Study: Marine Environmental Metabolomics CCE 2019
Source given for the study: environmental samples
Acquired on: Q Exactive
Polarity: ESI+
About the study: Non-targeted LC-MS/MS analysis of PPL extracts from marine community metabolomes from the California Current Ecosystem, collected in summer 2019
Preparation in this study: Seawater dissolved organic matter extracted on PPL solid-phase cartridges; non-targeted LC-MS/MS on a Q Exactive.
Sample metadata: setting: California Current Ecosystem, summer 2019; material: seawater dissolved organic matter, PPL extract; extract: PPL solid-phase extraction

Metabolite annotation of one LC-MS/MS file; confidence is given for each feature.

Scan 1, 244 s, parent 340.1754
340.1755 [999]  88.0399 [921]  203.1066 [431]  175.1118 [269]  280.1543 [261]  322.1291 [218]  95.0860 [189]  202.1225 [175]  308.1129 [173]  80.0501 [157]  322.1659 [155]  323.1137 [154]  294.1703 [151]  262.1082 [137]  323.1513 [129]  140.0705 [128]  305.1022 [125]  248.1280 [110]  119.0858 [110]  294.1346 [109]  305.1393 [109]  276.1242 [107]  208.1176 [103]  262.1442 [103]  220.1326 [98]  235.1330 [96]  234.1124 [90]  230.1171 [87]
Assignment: C17H26NO6+; most likely C17H25NO6 as [M+H]+. No structure assigned. Estimated probability 0.81.
Peak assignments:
  80.0501 C5H6N+
  88.0399 C3H6NO2+
  95.0860 C7H11+
  119.0858 C9H11+
  140.0705 C7H10NO2+
  175.1118 C12H15O+
  202.1225 C13H16NO+
  203.1066 C13H15O2+
  208.1176 C8H18NO5+
  234.1124 C13H16NO3+
  235.1330 C14H19O3+
  248.1280 C14H18NO3+
  262.1082 C14H16NO4+
  262.1442 C15H20NO3+
  276.1242 C15H18NO4+
  280.1543 C15H22NO4+
  294.1346 C15H20NO5+
  294.1703 C16H24NO4+
  305.1393 C17H21O5+
  322.1659 C17H24NO5+
  340.1755 C17H26NO6+ precursor

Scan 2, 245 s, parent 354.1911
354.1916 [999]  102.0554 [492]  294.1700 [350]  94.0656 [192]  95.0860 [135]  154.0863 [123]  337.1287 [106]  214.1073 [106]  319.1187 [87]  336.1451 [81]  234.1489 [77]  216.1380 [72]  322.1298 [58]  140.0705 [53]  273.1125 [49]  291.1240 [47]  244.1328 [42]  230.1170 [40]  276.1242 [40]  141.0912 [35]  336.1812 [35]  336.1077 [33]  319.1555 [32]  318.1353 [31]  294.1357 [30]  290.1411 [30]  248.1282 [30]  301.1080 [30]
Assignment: Ion formula C18H28NO6+; adduct and structure open. Estimated probability 0.91.
Peak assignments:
  94.0656 C6H8N+
  95.0860 C7H11+
  102.0554 C4H8NO2+
  140.0705 C7H10NO2+
  141.0912 C8H13O2+
  154.0863 C8H12NO2+
  214.1073 C10H16NO4+
  216.1380 C14H18NO+
  234.1489 C14H20NO2+
  248.1282 C14H18NO3+
  273.1125 C16H17O4+
  276.1242 C15H18NO4+
  291.1240 C16H19O5+
  294.1700 C16H24NO4+
  319.1555 C18H23O5+
  336.1812 C18H26NO5+
  354.1916 C18H28NO6+ precursor

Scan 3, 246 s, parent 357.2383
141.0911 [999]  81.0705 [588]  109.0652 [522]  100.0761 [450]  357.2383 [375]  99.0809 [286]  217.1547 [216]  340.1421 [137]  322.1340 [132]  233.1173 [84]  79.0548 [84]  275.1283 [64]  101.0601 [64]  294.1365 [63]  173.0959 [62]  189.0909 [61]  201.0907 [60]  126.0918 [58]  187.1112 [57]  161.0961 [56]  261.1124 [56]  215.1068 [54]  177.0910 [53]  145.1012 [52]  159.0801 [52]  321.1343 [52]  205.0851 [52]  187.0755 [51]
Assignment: Ion formula C18H33N2O5+; adduct and structure open. Estimated probability 0.93.
Peak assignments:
  79.0548 C6H7+
  81.0705 C6H9+
  99.0809 C6H11O+
  100.0761 C5H10NO+
  101.0601 C5H9O2+
  109.0652 C7H9O+
  126.0918 C7H12NO+
  141.0911 C8H13O2+
  145.1012 C11H13+
  159.0801 C11H11O+
  161.0961 C11H13O+
  173.0959 C12H13O+
  177.0910 C11H13O2+
  187.0755 C12H11O2+
  189.0909 C12H13O2+
  217.1547 C10H21N2O3+
  357.2383 C18H33N2O5+ precursor
